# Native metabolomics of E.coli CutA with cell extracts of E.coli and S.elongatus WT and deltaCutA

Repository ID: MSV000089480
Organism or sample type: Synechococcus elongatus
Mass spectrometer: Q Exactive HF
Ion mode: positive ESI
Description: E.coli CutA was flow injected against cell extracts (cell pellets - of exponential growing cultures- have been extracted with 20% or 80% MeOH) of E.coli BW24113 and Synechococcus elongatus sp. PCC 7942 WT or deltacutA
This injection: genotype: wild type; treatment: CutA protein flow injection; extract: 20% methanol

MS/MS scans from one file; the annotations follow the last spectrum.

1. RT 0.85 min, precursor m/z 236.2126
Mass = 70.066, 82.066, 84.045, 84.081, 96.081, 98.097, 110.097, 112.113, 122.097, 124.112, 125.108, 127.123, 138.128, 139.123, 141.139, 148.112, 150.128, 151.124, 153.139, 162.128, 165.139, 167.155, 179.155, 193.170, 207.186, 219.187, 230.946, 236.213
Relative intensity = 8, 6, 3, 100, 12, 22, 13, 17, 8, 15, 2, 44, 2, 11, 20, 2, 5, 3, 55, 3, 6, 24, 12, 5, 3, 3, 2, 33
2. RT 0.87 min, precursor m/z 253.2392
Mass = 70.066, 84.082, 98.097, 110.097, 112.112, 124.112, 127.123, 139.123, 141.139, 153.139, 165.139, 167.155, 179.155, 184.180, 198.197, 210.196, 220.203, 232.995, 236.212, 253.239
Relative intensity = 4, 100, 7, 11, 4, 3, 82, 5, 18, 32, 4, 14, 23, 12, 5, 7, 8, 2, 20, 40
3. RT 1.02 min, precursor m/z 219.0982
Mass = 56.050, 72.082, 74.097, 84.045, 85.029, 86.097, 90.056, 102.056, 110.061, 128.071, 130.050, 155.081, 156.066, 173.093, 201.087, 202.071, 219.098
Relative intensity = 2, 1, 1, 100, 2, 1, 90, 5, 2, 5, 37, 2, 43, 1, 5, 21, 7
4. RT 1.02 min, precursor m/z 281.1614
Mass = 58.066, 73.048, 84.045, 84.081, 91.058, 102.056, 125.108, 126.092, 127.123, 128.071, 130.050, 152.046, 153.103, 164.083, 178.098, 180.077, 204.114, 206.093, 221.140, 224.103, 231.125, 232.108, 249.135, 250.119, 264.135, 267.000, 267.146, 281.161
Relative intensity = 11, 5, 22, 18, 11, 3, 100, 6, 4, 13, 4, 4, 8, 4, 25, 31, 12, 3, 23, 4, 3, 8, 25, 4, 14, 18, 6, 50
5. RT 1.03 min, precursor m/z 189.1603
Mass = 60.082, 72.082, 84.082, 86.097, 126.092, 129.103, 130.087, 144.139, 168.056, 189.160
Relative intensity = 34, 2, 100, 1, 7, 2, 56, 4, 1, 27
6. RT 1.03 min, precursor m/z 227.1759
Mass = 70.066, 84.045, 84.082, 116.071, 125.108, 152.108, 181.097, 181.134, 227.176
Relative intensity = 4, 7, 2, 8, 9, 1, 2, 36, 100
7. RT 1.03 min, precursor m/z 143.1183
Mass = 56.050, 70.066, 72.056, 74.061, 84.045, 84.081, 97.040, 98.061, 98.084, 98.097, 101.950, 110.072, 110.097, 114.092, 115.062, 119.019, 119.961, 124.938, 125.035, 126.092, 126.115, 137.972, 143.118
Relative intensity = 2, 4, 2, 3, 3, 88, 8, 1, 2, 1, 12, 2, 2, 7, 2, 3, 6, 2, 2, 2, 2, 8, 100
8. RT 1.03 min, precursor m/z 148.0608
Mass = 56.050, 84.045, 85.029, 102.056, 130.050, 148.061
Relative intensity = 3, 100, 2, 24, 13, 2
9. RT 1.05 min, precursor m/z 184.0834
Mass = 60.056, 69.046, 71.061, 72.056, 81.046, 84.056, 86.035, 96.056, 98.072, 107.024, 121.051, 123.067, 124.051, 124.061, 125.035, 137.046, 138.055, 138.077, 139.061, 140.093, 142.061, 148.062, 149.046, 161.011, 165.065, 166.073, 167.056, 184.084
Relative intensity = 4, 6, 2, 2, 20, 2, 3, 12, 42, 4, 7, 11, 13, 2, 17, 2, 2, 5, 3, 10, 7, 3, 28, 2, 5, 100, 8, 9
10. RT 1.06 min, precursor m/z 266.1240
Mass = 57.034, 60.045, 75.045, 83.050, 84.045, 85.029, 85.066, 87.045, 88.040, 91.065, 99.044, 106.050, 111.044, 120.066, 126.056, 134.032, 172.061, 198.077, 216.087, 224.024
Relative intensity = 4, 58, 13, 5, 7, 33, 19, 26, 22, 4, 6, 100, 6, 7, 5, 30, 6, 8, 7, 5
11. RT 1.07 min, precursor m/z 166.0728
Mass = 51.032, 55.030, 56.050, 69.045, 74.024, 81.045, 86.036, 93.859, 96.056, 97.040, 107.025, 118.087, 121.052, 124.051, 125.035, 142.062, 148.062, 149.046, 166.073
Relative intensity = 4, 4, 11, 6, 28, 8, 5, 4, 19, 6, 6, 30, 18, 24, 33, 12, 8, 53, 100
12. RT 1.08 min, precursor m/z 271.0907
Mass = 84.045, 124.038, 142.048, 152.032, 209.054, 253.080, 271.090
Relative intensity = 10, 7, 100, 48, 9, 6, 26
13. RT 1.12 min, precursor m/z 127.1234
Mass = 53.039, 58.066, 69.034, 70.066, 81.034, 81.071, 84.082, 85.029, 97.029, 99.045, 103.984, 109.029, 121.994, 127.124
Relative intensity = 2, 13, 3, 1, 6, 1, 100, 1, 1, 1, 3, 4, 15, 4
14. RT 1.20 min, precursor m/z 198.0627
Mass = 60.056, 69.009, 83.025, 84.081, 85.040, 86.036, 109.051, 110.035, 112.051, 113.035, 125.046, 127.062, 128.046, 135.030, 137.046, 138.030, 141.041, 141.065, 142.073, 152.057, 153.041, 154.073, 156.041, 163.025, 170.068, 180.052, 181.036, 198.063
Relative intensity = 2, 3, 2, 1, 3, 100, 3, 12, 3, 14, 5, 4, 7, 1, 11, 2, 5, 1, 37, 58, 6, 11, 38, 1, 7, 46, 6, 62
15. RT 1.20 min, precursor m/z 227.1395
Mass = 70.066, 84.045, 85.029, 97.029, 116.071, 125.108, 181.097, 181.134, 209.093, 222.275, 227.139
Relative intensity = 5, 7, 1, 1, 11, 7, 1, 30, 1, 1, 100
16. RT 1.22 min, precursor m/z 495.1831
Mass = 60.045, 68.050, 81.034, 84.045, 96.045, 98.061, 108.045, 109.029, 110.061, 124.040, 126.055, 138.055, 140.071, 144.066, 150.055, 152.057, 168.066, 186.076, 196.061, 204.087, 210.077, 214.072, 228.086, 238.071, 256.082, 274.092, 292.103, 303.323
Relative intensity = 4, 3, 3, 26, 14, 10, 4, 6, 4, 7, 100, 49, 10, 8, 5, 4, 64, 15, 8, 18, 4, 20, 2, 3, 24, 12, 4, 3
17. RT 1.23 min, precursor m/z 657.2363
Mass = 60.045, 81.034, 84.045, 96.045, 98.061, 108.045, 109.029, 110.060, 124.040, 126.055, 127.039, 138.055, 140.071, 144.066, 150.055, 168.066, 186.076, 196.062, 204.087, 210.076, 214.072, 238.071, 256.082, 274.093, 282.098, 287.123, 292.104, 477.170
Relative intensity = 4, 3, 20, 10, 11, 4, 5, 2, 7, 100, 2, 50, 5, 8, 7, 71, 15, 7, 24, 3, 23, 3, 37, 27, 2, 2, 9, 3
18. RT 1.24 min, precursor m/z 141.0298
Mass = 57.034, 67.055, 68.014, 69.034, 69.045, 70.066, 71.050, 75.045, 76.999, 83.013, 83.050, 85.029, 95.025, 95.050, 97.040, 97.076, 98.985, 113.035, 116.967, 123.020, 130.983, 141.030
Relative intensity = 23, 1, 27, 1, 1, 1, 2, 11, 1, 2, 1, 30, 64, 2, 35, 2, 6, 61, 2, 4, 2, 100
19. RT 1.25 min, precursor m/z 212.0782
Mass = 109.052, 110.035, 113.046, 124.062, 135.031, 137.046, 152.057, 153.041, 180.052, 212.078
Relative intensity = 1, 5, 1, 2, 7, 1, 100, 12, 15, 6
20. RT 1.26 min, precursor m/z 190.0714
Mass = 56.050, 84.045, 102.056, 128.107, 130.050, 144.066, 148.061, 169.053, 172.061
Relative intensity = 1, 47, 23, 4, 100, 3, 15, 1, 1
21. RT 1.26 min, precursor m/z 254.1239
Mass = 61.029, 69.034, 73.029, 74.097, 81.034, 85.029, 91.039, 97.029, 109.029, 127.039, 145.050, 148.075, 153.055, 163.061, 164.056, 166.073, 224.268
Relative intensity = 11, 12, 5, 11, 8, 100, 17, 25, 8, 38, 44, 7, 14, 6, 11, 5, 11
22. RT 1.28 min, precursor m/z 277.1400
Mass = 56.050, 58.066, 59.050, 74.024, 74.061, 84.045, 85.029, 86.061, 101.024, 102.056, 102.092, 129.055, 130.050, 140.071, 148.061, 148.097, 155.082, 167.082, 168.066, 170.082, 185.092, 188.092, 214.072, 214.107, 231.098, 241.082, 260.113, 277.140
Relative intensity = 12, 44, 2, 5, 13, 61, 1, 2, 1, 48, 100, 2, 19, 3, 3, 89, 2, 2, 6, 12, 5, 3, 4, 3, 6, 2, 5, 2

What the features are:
1 (236.2126): Composition C14H26N3+; not identified further.
Fragment ions: 70.066 = C4H8N+; 82.066 = C5H8N+; 84.081 = C5H10N+; 96.081 = C6H10N+; 98.097 = C6H12N+; 110.097 = C7H12N+; 112.113 = C7H14N+; 122.097 = C8H12N+; 124.112 = C8H14N+; 127.123 = C7H15N2+; 139.123 = C8H15N2+ (C6H11N lost); 141.139 = C8H17N2+ (C6H9N lost); 150.128 = C10H16N+ (C4H10N2 lost); 153.139 = C9H17N2+ (C5H9N lost); 165.139 = C10H17N2+ (C4H9N lost); 167.155 = C10H19N2+ (C4H7N lost); 179.155 = C11H19N2+ (C3H7N lost); 193.170 = C12H21N2+ (C2H5N lost); 236.213 = C14H26N3+ (precursor)
2 (253.2392): Composition C14H29N4+; not identified further.
Fragment ions: 84.082 = C5H10N+; 98.097 = C6H12N+; 110.097 = C7H12N+; 127.123 = C7H15N2+; 139.123 = C8H15N2+; 141.139 = C8H17N2+; 153.139 = C9H17N2+; 165.139 = C10H17N2+ (C4H12N2 lost); 167.155 = C10H19N2+ (C4H10N2 lost); 179.155 = C11H19N2+ (C3H10N2 lost); 198.197 = C11H24N3+ (C3H5N lost); 236.212 = C14H26N3+ (NH3 lost); 253.239 = C14H29N4+ (precursor)
3 (219.0982): [M+H]+, C8H14N2O5, CC(NC(=O)CCC(N)C(=O)O)C(=O)O, Gamma-Glutamylalanine [level 2]. (Carboxylic acids and derivatives).
Fragment ions: 56.050 = C3H6N+; 84.045 = C4H6NO+; 85.029 = C4H5O2+; 90.056 = C3H8NO2+; 102.056 = C4H8NO2+ (piece *CCC(N)C(=O)O); 110.061 = C6H8NO+; 128.071 = C6H10NO2+ (C2H5NO3 lost); 130.050 = C5H8NO3+ (C3H7NO2 lost); 156.066 = C7H10NO3+ (CH5NO2 lost); 173.093 = C7H13N2O3+ (CH2O2 lost); 201.087 = C8H13N2O4+ (H2O lost); 202.071 = C8H12NO5+ (NH3 lost); 219.098 = C8H15N2O5+ (precursor)
4 (281.1614): Best formula C13H20N4O3 as [M+H]+; not identified further.
Fragment ions: 58.066 = C3H8N+; 84.045 = C4H6NO+; 84.081 = C5H10N+; 125.108 = C7H13N2+; 126.092 = C7H12NO+; 128.071 = C6H10NO2+; 152.046 = C6H6N3O2+; 153.103 = C8H13N2O+; 164.083 = C8H10N3O+; 178.098 = C9H12N3O+; 180.077 = C8H10N3O2+; 204.114 = C11H14N3O+ (C2H7NO2 lost); 232.108 = C12H14N3O2+ (CH7NO lost); 249.135 = C12H17N4O2+ (CH4O lost); 250.119 = C12H16N3O3+ (CH5N lost); 264.135 = C13H18N3O3+ (NH3 lost); 267.146 = C12H19N4O3+ (CH2 lost); 281.161 = C13H21N4O3+ (precursor)
5 (189.1603): Composition C9H21N2O2+; not identified further. Likely class: Carboxylic acids and derivatives.
Fragment ions: 60.082 = C3H10N+; 84.082 = C5H10N+; 126.092 = C7H12NO+ (C2H9NO lost); 130.087 = C6H12NO2+ (C3H9N lost); 189.160 = C9H21N2O2+ (precursor)
6 (227.1759): Composition C12H23N2O2+; not identified further.
Fragment ions: 70.066 = C4H8N+; 84.045 = C4H6NO+; 84.082 = C5H10N+; 116.071 = C5H10NO2+; 125.108 = C7H13N2+; 181.134 = C10H17N2O+ (C2H6O lost); 227.176 = C12H23N2O2+ (precursor)
7 (143.1183): Likely formula C7H14N2O ([M+H]+, ion C7H15N2O+).
Fragment ions: 70.066 = C4H8N+ (C3H7NO lost); 84.081 = C5H10N+ (C2H5NO lost); 114.092 = C6H12NO+ (CH3N lost); 143.118 = C7H15N2O+ (precursor)
8 (148.0608): [M+H]+, C5H9NO4, NC(CCC(=O)O)C(=O)O, glutamic acid [level 2]. Class: Carboxylic acids and derivatives.
Fragment ions: 56.050 = C3H6N+ (C2H4O4 lost); 84.045 = C4H6NO+ (CH2O2 + H2O lost); 85.029 = C4H5O2+ (CH5NO2 lost); 102.056 = C4H8NO2+ (CH2O2 lost); 130.050 = C5H8NO3+ (H2O lost); 148.061 = C5H10NO4+ (precursor)
9 (184.0834): Likely formula C6H9N5O2 ([M+H]+, ion C6H10N5O2+).
Structure candidates for C6H9N5O2 [M+H]+, most likely first: 2-amino-6-hydroxy-5,6,7,8-tetrahydro-3H-pteridin-4-one, Nc1nc2c(c(=O)[nH]1)NC(O)CN2 24%; Nc1nc2c(c(=O)[nH]1)NCC(O)N2 (in silico) 7%; not listed 69%
Fragment ions: 69.046 = C3H5N2+; 81.046 = C4H5N2+; 96.056 = C4H6N3+ (C2H4N2O2 lost); 98.072 = C4H8N3+ (C2H2N2O2 lost); 121.051 = C5H5N4+ (CH5NO2 lost); 123.067 = C5H7N4+ (CH3NO2 lost); 124.051 = C5H6N3O+ (CH4N2O lost); 125.035 = C5H5N2O2+ (CH5N3 lost); 138.077 = C5H8N5+ (CH2O2 lost); 140.093 = C5H10N5+ (CO2 lost); 142.061 = C5H8N3O2+ (CH2N2 lost); 149.046 = C6H5N4O+ (H2O + NH3 lost); 166.073 = C6H8N5O+ (H2O lost); 167.056 = C6H7N4O2+ (NH3 lost); 184.084 = C6H10N5O2+ (precursor)
10 (266.1240): Likely formula C10H19NO7 ([M+H]+, ion C10H20NO7+).
Fragment ions: 57.034 = C3H5O+; 60.045 = C2H6NO+; 75.045 = C3H7O2+; 83.050 = C5H7O+; 84.045 = C4H6NO+; 85.029 = C4H5O2+; 85.066 = C5H9O+; 87.045 = C4H7O2+; 88.040 = C3H6NO2+; 99.044 = C5H7O2+; 106.050 = C3H8NO3+; 111.044 = C6H7O2+; 120.066 = C4H10NO3+; 126.056 = C6H8NO2+; 172.061 = C7H10NO4+ (C3H10O3 lost); 198.077 = C9H12NO4+ (CH8O3 lost); 216.087 = C9H14NO5+ (CH6O2 lost)
11 (166.0728): Likely formula C6H7N5O ([M+H]+, ion C6H8N5O+).
Structure candidates for C6H7N5O [M+H]+, most likely first: 2-amino-7,8-dihydro-3H-pteridin-4-one, Nc1nc2c(c(=O)[nH]1)N=CCN2 8%; Nc1nc(=O)c2[nH]cc(N)c2[nH]1 (in silico) 5%; 1,6-diamino-5H-imidazo[4,5-c]pyridin-4-one, Nc1cc2c(ncn2N)c(=O)[nH]1 4%; not listed 83%
Fragment ions: 55.030 = C2H3N2+; 56.050 = C3H6N+; 69.045 = C3H5N2+ (C3H3N3O lost); 81.045 = C4H5N2+ (C2H3N3O lost); 96.056 = C4H6N3+ (C2H2N2O lost); 97.040 = C4H5N2O+ (C2H3N3 lost); 107.025 = C5H3N2O+ (CH5N3 lost); 121.052 = C5H5N4+ (CH3NO lost); 124.051 = C5H6N3O+ (CH2N2 lost); 148.062 = C6H6N5+ (H2O lost); 149.046 = C6H5N4O+ (NH3 lost); 166.073 = C6H8N5O+ (precursor)
12 (271.0907): Likely formula C9H16N2O6 ([M+Na]+, ion C9H16N2NaO6+). Likely class: Carboxylic acids and derivatives.
Structure candidates for C9H16N2O6 [M+Na]+, most likely first: gamma-glutamylthreonine, CC(O)C(NC(=O)CCC(N)C(=O)O)C(=O)O 18%; Glu-Thr, CC(O)C(NC(=O)C(N)CCC(=O)O)C(=O)O 4%; not listed 78%
Fragment ions: 84.045 = C4H6NO+; 124.038 = C4H7NNaO2+; 142.048 = C4H9NNaO3+; 152.032 = C5H7NNaO3+; 209.054 = C7H10N2NaO4+ (C2H6O2 lost); 253.080 = C9H14N2NaO5+ (H2O lost); 271.090 = C9H16N2NaO6+ (precursor)
13 (127.1234): Composition C7H15N2+; not identified further.
Fragment ions: 58.066 = C3H8N+ (C4H7N lost); 84.082 = C5H10N+ (C2H5N lost); 127.124 = C7H15N2+ (precursor)
14 (198.0627): Composition C6H8N5O3+; not identified further.
Structure candidates for C6H7N5O3 [M+H]+, most likely first: CN1C(=O)NC2=NNC=NC2(O)C1=O 21%; Nc1nc2c(c(=O)[nH]1)NC(=O)C(O)N2 (in silico) 7%; 2-amino-4-hydroxy-9-methyl-1H-purine-6,8-dione, CN1C(=O)N=C2C(=O)NC(N)=NC21O 4%; not listed 68%
Fragment ions: 110.035 = C4H4N3O+ (C2H4N2O2 lost); 113.035 = C4H5N2O2+ (C2H3N3O lost); 125.046 = C4H5N4O+ (C2H3NO2 lost); 128.046 = C4H6N3O2+ (C2H2N2O lost); 137.046 = C5H5N4O+ (CH3NO2 lost); 141.041 = C4H5N4O2+ (C2H3NO lost); 152.057 = C5H6N5O+ (CH2O2 lost); 153.041 = C5H5N4O2+ (CH3NO lost); 154.073 = C5H8N5O+ (CO2 lost); 156.041 = C5H6N3O3+ (CH2N2 lost); 170.068 = C5H8N5O2+ (CO lost); 180.052 = C6H6N5O2+ (H2O lost); 181.036 = C6H5N4O3+ (NH3 lost); 198.063 = C6H8N5O3+ (precursor)
15 (227.1395): Likely formula C11H18N2O3 ([M+H]+, ion C11H19N2O3+). Likely class: Carboxylic acids and derivatives.
Structure candidates for C11H18N2O3 [M+H]+, most likely first: 1-(piperidine-2-carbonyl)pyrrolidine-2-carboxylic acid, O=C(O)C1CCCN1C(=O)C1CCCCN1 24%; not listed 76%
Fragment ions: 70.066 = C4H8N+; 84.045 = C4H6NO+; 116.071 = C5H10NO2+; 125.108 = C7H13N2+; 181.097 = C9H13N2O2+ (C2H6O lost); 181.134 = C10H17N2O+ (CH2O2 lost); 227.139 = C11H19N2O3+ (precursor)
16 (495.1831): Composition C19H31N2O13+; not identified further. Likely class: Organooxygen compounds.
Fragment ions: 60.045 = C2H6NO+; 84.045 = C4H6NO+; 96.045 = C5H6NO+; 98.061 = C5H8NO+; 108.045 = C6H6NO+; 109.029 = C6H5O2+; 124.040 = C6H6NO2+; 126.055 = C6H8NO2+; 138.055 = C7H8NO2+; 140.071 = C7H10NO2+; 144.066 = C6H10NO3+; 150.055 = C8H8NO2+; 152.057 = C4H10NO5+; 168.066 = C8H10NO3+; 186.076 = C8H12NO4+; 196.061 = C9H10NO4+; 204.087 = C8H14NO5+; 210.077 = C10H12NO4+; 214.072 = C9H12NO5+; 256.082 = C11H14NO6+; 274.092 = C11H16NO7+
17 (657.2363): Composition C25H41N2O18+; not identified further. Likely class: Organooxygen compounds.
Fragment ions: 84.045 = C4H6NO+; 96.045 = C5H6NO+; 98.061 = C5H8NO+; 108.045 = C6H6NO+; 109.029 = C6H5O2+; 124.040 = C6H6NO2+; 126.055 = C6H8NO2+; 138.055 = C7H8NO2+; 140.071 = C7H10NO2+; 144.066 = C6H10NO3+; 150.055 = C8H8NO2+; 168.066 = C8H10NO3+; 186.076 = C8H12NO4+; 196.062 = C9H10NO4+; 204.087 = C8H14NO5+; 214.072 = C9H12NO5+; 256.082 = C11H14NO6+; 274.093 = C11H16NO7+; 292.104 = C11H18NO8+
18 (141.0298): Likely formula C5H4N2O3 ([M+H]+, ion C5H5N2O3+).
Structure candidates for C5H4N2O3 [M+H]+, most likely first: 6-oxo-1H-pyrimidine-4-carboxylic acid, O=C(O)c1cc(=O)[nH]cn1 9%; 5-hydroxypyrazine-2-carboxylic acid, O=C(O)c1c[nH]c(=O)cn1 7%; 3-oxo-2H-pyrazine-2-carboxylic acid, O=C(O)C1N=CC=NC1=O 6%; 4-oxo-5H-pyrimidine-2-carboxylic acid, O=C1CC=NC(C(=O)O)=N1 5%; 4-oxo-5H-pyrimidine-5-carboxylic acid, O=C(O)C1C=NC=NC1=O 4%; not listed 69%
Fragment ions: 57.034 = C3H5O+ (C2N2O2 lost); 68.014 = C3H2NO+ (C2H3NO2 lost); 85.029 = C4H5O2+ (CN2O lost); 95.025 = C4H3N2O+ (CH2O2 lost); 97.040 = C4H5N2O+ (CO2 lost); 113.035 = C4H5N2O2+ (CO lost); 123.020 = C5H3N2O2+ (H2O lost); 141.030 = C5H5N2O3+ (precursor)
19 (212.0782): Likely formula C7H9N5O3 ([M+H]+, ion C7H10N5O3+).
Fragment ions: 110.035 = C4H4N3O+; 135.031 = C5H3N4O+ (C2H7NO2 lost); 152.057 = C5H6N5O+ (C2H4O2 lost); 153.041 = C5H5N4O2+ (C2H5NO lost); 180.052 = C6H6N5O2+ (CH4O lost); 212.078 = C7H10N5O3+ (precursor)
20 (190.0714): [M+H]+ of N-acetyl-dl-glutamic acid (C7H11NO5); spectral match. C(=O)(O)C(CCC(=O)O)N=C(C)O A positional isomer or stereoisomer could give the same spectrum. Compound class: Organic acids and derivatives > Carboxylic acids and derivatives.
Fragment ions: 84.045 = C4H6NO+; 102.056 = C4H8NO2+ (C3H4O3 lost); 130.050 = C5H8NO3+ (piece *CC(N=C(C)O)C(=O)O); 144.066 = C6H10NO3+ (CH2O2 lost); 148.061 = C5H10NO4+ (C2H2O lost); 172.061 = C7H10NO4+ (H2O lost)
21 (254.1239): Likely formula C9H16O7 ([M+NH4]+, ion C9H20NO7+). Likely class: Organooxygen compounds.
Structure candidates for C9H16O7 [M+NH4]+, most likely first: 2-(hydroxymethyl)-6-(oxiran-2-ylmethoxy)oxane-3,4,5-triol, OCC1OC(OCC2CO2)C(O)C(O)C1O 8%; CC(=O)COC1OC(CO)C(O)C(O)C1O 6%; OCC1OC(OC2COC2)C(O)C(O)C1O (in silico) 4%; not listed 82%
Fragment ions: 61.029 = C2H5O2+; 69.034 = C4H5O+; 73.029 = C3H5O2+; 81.034 = C5H5O+; 85.029 = C4H5O2+; 91.039 = C3H7O3+; 97.029 = C5H5O2+; 109.029 = C6H5O2+; 127.039 = C6H7O3+; 145.050 = C6H9O4+; 153.055 = C8H9O3+; 163.061 = C6H11O5+ (C3H9NO2 lost); 164.056 = C5H10NO5+ (C4H10O2 lost)
22 (277.1400): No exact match. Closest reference: gamma-Glutamylleucine, CC(C)CC(NC(=O)CCC(N)C(=O)O)C(=O)O ([M+H]+ 261.1445), shifted by +15.9949 (+O). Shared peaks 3, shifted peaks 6. Likely C11H20N2O6, observed as [M+H]+. Treat the relationship as a lead only.
Fragment ions: 56.050 = C3H6N+; 84.045 = C4H6NO+; 86.061 = C4H8NO+; 102.056 = C4H8NO2+; 102.092 = C5H12NO+; 130.050 = C5H8NO3+; 148.097 = C6H14NO3+; 214.107 = C10H16NO4+ (CH5NO2 lost); 260.113 = C11H18NO6+ (NH3 lost); 277.140 = C11H21N2O6+ (precursor)
